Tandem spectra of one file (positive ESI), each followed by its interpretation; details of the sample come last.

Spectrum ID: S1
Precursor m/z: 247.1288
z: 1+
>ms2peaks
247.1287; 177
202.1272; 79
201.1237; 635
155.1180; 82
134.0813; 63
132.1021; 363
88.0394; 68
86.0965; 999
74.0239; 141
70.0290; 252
Ion C10H19N2O5+, likely [M+H]+ of C10H18N2O5; structure open. Observed at 1.0 min.
Structure candidates for C10H18N2O5 [M+H]+, most likely first: beta-Aspartylleucine, CC(C)CC(NC(=O)CC(N)C(=O)O)C(=O)O: 0.43; Asp-Ile, CCC(C)C(NC(=O)C(N)CC(=O)O)C(=O)O: 0.03; not listed: 0.54
Peak formulas, by exact mass: m/z 247.1287 C10H19N2O5+ (precursor); m/z 201.1237 C9H17N2O3+ (CH2O2 lost); m/z 155.1180 C8H15N2O+ (C2H4O4 lost); m/z 134.0813 C5H12NO3+ (C5H7NO2 lost); m/z 132.1021 C6H14NO2+ (C4H5NO3 lost); m/z 88.0394 C3H6NO2+ (C7H13NO3 lost); m/z 86.0965 C5H12N+ (C5H7NO5 lost); m/z 74.0239 C2H4NO2+ (C8H15NO3 lost); m/z 70.0290 C3H4NO+ (C7H15NO4 lost)

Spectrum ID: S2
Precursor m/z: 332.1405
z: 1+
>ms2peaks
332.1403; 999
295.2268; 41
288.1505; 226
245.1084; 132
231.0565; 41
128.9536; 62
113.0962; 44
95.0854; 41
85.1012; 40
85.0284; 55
Ion C17H19FN3O3+, likely [M+H]+ of C17H18FN3O3; structure open. Observed at 4.2 min.
Peak formulas, by exact mass: m/z 332.1403 C17H19FN3O3+ (precursor); m/z 288.1505 C16H19FN3O+ (CO2 lost); m/z 231.0565 C12H8FN2O2+ (C5H11NO lost); m/z 113.0962 C7H13O+; m/z 95.0854 C7H11+; m/z 85.1012 C6H13+; m/z 85.0284 C4H5O2+

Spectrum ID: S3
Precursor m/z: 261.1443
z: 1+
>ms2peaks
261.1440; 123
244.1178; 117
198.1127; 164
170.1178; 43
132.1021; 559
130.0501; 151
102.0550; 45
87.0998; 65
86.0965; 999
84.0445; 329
Level 2: gamma-Glutamylleucine | C11H20N2O5 | [M+H]+ | CC(C)CC(NC(=O)CCC(N)C(=O)O)C(=O)O No standard was run, so an isomer is possible. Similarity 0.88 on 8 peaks. Observed at 1.0 min.
Peak formulas, by exact mass: m/z 261.1440 C11H21N2O5+ (precursor); m/z 244.1178 C11H18NO5+ (NH3 lost); m/z 198.1127 C10H16NO3+ (CH5NO2 lost); m/z 170.1178 C9H16NO2+ (C2H5NO3 lost); m/z 132.1021 C6H14NO2+ (C5H7NO3 lost); m/z 130.0501 C5H8NO3+ (C6H13NO2 lost); m/z 102.0550 C4H8NO2+ (C7H13NO3 lost); m/z 86.0965 C5H12N+ (C6H9NO5 lost); m/z 84.0445 C4H6NO+ (C7H15NO4 lost)

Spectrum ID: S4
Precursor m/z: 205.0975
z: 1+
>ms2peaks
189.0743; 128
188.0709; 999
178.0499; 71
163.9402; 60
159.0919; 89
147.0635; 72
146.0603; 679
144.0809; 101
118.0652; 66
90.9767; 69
C11H12N2O2, seen as [M+H]+. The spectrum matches Tryptophan, NC(Cc1c[nH]c2ccccc12)C(=O)O (MSI level 2). Alternative with the same formula: O=C(O)CNCc1c[nH]c2ccccc12. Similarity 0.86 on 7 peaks. Observed at 1.4 min.
Peak formulas, by exact mass: m/z 188.0709 C11H10NO2+ (NH3 lost); m/z 159.0919 C10H11N2+ (CH2O2 lost); m/z 146.0603 C9H8NO+ (C2H5NO lost); m/z 144.0809 C10H10N+ (CH3NO2 lost); m/z 118.0652 C8H8N+ (C3H5NO2 lost)

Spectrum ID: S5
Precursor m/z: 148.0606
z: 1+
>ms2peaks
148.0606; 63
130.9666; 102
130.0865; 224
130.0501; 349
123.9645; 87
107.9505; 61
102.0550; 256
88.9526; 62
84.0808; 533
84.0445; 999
[M+H]+ of C5H9NO4: glutamic acid, NC(CCC(=O)O)C(=O)O. Observed at 0.9 min.
Structure candidates for C5H9NO4 [M+H]+, most likely first: glutamic acid, NC(CCC(=O)O)C(=O)O: 0.95; not listed: 0.05
Peak formulas, by exact mass: m/z 148.0606 C5H10NO4+ (precursor); m/z 130.0501 C5H8NO3+ (H2O lost); m/z 102.0550 C4H8NO2+ (CH2O2 lost); m/z 84.0445 C4H6NO+ (CH2O2 + H2O lost)

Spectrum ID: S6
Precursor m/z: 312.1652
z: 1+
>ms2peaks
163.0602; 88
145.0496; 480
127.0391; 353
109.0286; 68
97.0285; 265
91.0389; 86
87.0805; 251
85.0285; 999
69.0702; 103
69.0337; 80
Ion C12H26NO8+, likely [M+NH4]+ of C12H22O8; structure open. Observed at 1.7 min.
Peak formulas, by exact mass: m/z 163.0602 C6H11O5+ (C6H15NO3 lost); m/z 145.0496 C6H9O4+ (C6H17NO4 lost); m/z 127.0391 C6H7O3+ (C6H19NO5 lost); m/z 109.0286 C6H5O2+; m/z 97.0285 C5H5O2+; m/z 91.0389 C3H7O3+; m/z 87.0805 C5H11O+; m/z 85.0285 C4H5O2+; m/z 69.0702 C5H9+; m/z 69.0337 C4H5O+

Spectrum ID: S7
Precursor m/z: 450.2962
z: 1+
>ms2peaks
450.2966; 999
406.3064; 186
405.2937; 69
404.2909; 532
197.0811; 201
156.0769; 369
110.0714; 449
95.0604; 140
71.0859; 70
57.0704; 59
Ion C24H40N3O5+, likely [M+H]+ of C24H39N3O5; structure open. Observed at 3.7 min.
Peak formulas, by exact mass: m/z 450.2966 C24H40N3O5+ (precursor); m/z 406.3064 C23H40N3O3+ (CO2 lost); m/z 404.2909 C23H38N3O3+ (CH2O2 lost); m/z 197.0811 C10H13O4+; m/z 156.0769 C6H10N3O2+; m/z 110.0714 C5H8N3+; m/z 95.0604 C5H7N2+; m/z 71.0859 C5H11+; m/z 57.0704 C4H9+

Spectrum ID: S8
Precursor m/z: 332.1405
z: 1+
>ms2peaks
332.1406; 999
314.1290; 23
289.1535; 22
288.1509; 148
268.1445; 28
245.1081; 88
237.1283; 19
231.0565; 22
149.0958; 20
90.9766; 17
Ion C17H19FN3O3+, likely [M+H]+ of C17H18FN3O3; structure open. Observed at 4.0 min.
Peak formulas, by exact mass: m/z 332.1406 C17H19FN3O3+ (precursor); m/z 288.1509 C16H19FN3O+ (CO2 lost); m/z 268.1445 C16H18N3O+ (CHFO2 lost); m/z 237.1283 C14H18FO2+ (C3HN3O lost); m/z 231.0565 C12H8FN2O2+ (C5H11NO lost); m/z 149.0958 C10H13O+ (C7H6FN3O2 lost)

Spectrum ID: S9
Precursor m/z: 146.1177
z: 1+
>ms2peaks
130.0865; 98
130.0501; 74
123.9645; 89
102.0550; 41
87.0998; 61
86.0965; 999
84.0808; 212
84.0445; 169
The ion is C7H16NO2+. Observed at 0.8 min.
Peak formulas, by exact mass: m/z 130.0865 C6H12NO2+ (CH4 lost); m/z 102.0550 C4H8NO2+ (C3H8 lost); m/z 86.0965 C5H12N+ (C2H4O2 lost); m/z 84.0808 C5H10N+ (C2H6O2 lost); m/z 84.0445 C4H6NO+ (C3H10O lost)

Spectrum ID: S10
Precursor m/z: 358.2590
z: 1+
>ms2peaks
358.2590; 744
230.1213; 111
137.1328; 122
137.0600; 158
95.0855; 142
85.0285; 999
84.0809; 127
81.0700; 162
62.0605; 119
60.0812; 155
acylcarnitine; CAR 12:1;O; C19H35NO5; [M+H]+. Only the carbons, unsaturation and extra oxygens of the chain are known. Observed at 3.4 min.
Peak formulas, by exact mass: m/z 358.2590 C19H36NO5+ (precursor); m/z 137.1328 C10H17+; m/z 137.0600 C8H9O2+; m/z 95.0855 C7H11+; m/z 85.0285 C4H5O2+; m/z 84.0809 C5H10N+; m/z 81.0700 C6H9+; m/z 62.0605 C2H8NO+; m/z 60.0812 C3H10N+

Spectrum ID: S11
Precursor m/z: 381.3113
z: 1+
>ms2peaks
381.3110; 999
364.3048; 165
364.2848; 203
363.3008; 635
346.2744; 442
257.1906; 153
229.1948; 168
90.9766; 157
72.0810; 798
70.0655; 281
The ion is C22H41N2O3+. Observed at 4.1 min.
Peak formulas, by exact mass: m/z 381.3110 C22H41N2O3+ (precursor); m/z 364.2848 C22H38NO3+ (NH3 lost); m/z 363.3008 C22H39N2O2+ (H2O lost); m/z 346.2744 C22H36NO2+ (H2O + NH3 lost); m/z 72.0810 C4H10N+; m/z 70.0655 C4H8N+

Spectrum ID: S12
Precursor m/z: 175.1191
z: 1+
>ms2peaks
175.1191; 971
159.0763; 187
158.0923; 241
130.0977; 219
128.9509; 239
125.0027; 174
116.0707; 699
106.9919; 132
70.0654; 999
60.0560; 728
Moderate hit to Arginine, N(CCCC(N)C(=O)O)C(=N)N; C6H14N4O2 as [M+H]+. The formula is firmer than the structure. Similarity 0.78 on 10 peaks. Observed at 0.6 min.
Peak formulas, by exact mass: m/z 175.1191 C6H15N4O2+ (precursor); m/z 158.0923 C6H12N3O2+ (NH3 lost); m/z 130.0977 C5H12N3O+ (CH3NO lost); m/z 116.0707 C5H10NO2+ (CH5N3 lost); m/z 70.0654 C4H8N+ (C2H7N3O2 lost)

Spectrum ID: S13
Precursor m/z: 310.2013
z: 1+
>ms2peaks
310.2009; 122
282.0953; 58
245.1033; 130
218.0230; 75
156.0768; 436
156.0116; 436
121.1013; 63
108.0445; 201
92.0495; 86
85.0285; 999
[M+H]+ of CAR 10:3, C17H27NO4 (rule-based lipid annotation). Observed at 3.5 min.
Peak formulas, by exact mass: m/z 310.2009 C17H28NO4+ (precursor); m/z 121.1013 C9H13+ (C8H15NO4 lost); m/z 108.0445 C6H6NO+; m/z 92.0495 C6H6N+; m/z 85.0285 C4H5O2+

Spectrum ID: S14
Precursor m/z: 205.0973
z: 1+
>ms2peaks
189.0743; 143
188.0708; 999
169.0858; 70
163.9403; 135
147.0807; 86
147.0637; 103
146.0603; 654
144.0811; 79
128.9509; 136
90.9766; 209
Ion C11H13N2O2+, likely [M+H]+ of C11H12N2O2; structure open. Observed at 1.6 min.
Structure candidates for C11H12N2O2 [M+H]+, most likely first: Tryptophan, NC(Cc1c[nH]c2ccccc12)C(=O)O: 0.38; not listed: 0.62
Peak formulas, by exact mass: m/z 188.0708 C11H10NO2+ (NH3 lost); m/z 147.0807 C10H11O+ (CH2N2O lost); m/z 146.0603 C9H8NO+ (C2H5NO lost); m/z 144.0811 C10H10N+ (CH3NO2 lost)

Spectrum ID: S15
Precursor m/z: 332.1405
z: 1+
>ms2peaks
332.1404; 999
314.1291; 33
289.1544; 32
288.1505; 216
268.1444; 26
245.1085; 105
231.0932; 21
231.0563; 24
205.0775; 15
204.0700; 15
Ion C17H19FN3O3+, likely [M+H]+ of C17H18FN3O3; structure open. Observed at 2.5 min.
Peak formulas, by exact mass: m/z 332.1404 C17H19FN3O3+ (precursor); m/z 288.1505 C16H19FN3O+ (CO2 lost); m/z 268.1444 C16H18N3O+ (CHFO2 lost); m/z 231.0932 C13H12FN2O+ (C4H7NO2 lost); m/z 231.0563 C12H8FN2O2+ (C5H11NO lost); m/z 205.0775 C11H10FN2O+ (C6H9NO2 lost)

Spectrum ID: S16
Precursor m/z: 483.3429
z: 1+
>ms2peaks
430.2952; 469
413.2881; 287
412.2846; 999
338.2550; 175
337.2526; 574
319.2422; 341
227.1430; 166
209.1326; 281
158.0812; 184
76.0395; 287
Tentative: glycocholic acid (C26H43NO6, [M+NH4]+), CC(CCC(O)=NCC(=O)O)C1CCC2C3C(O)CC4CC(O)CCC4(C)C3CC(O)C12C, or a close isomer. Observed at 4.1 min.
Peak formulas, by exact mass: m/z 430.2952 C26H40NO4+ (2 H2O + NH3 lost); m/z 412.2846 C26H38NO3+ (H9NO3 lost); m/z 337.2526 C24H33O+ (C2H14N2O5 lost); m/z 319.2422 C24H31+ (C2H16N2O6 lost); m/z 227.1430 C16H19O+; m/z 209.1326 C16H17+; m/z 158.0812 C7H12NO3+; m/z 76.0395 C2H6NO2+

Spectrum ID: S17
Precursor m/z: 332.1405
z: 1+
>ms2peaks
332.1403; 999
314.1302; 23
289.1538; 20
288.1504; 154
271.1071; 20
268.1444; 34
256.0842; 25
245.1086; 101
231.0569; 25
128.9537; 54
Ion C17H19FN3O3+, likely [M+H]+ of C17H18FN3O3; structure open. Likely class: Quinolines and derivatives. Observed at 3.8 min.
Peak formulas, by exact mass: m/z 332.1403 C17H19FN3O3+ (precursor); m/z 314.1302 C17H17FN3O2+ (H2O lost); m/z 288.1504 C16H19FN3O+ (CO2 lost); m/z 271.1071 C15H15N2O3+ (C2H4FN lost); m/z 268.1444 C16H18N3O+ (CHFO2 lost); m/z 256.0842 C14H12N2O3+•; m/z 245.1086 C14H14FN2O+ (C3H5NO2 lost); m/z 231.0569 C12H8FN2O2+ (C5H11NO lost)

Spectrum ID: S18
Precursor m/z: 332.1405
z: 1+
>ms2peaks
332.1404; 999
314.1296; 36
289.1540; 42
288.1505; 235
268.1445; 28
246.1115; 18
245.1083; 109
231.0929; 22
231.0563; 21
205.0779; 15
Ion C17H19FN3O3+, likely [M+H]+ of C17H18FN3O3; structure open. Observed at 2.8 min.
Peak formulas, by exact mass: m/z 332.1404 C17H19FN3O3+ (precursor); m/z 314.1296 C17H17FN3O2+ (H2O lost); m/z 288.1505 C16H19FN3O+ (CO2 lost); m/z 268.1445 C16H18N3O+ (CHFO2 lost); m/z 231.0929 C13H12FN2O+ (C4H7NO2 lost); m/z 231.0563 C12H8FN2O2+ (C5H11NO lost); m/z 205.0779 C11H10FN2O+ (C6H9NO2 lost)

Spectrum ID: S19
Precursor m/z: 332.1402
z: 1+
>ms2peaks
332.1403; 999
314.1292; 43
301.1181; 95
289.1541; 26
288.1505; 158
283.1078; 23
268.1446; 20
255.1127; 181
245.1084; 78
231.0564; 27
Ion C17H19FN3O3+, likely [M+H]+ of C17H18FN3O3; structure open. Likely class: Quinolines and derivatives. Observed at 3.2 min.
Peak formulas, by exact mass: m/z 332.1403 C17H19FN3O3+ (precursor); m/z 314.1292 C17H17FN3O2+ (H2O lost); m/z 288.1505 C16H19FN3O+ (CO2 lost); m/z 283.1078 C16H15N2O3+ (CH4FN lost); m/z 268.1446 C16H18N3O+ (CHFO2 lost); m/z 255.1127 C15H15N2O2+ (C2H4FNO lost); m/z 231.0564 C12H8FN2O2+ (C5H11NO lost)

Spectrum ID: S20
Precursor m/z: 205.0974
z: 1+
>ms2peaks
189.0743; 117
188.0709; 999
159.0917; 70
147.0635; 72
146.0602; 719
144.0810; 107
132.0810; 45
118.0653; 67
[M+H]+, C11H12N2O2, NC(Cc1c[nH]c2ccccc12)C(=O)O, Tryptophan [level 2] Alternative with the same formula: O=C(O)CNCc1c[nH]c2ccccc12. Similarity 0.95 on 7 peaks. Observed at 1.2 min.
Peak formulas, by exact mass: m/z 188.0709 C11H10NO2+ (NH3 lost); m/z 159.0917 C10H11N2+ (CH2O2 lost); m/z 146.0602 C9H8NO+ (C2H5NO lost); m/z 144.0810 C10H10N+ (CH3NO2 lost); m/z 132.0810 C9H10N+ (C2H3NO2 lost); m/z 118.0653 C8H8N+ (C3H5NO2 lost)

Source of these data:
Sample origin: Homo sapiens
Instrument: Q Exactive
Preparation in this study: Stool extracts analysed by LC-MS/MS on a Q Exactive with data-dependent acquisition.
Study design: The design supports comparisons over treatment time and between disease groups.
Time: week 2
Material: feces
Clinical group: Crohn's disease
Study: Untargeted Metabolomics Samples UCSD
Keywords: untargeted metabolomics, LCMS
Accession: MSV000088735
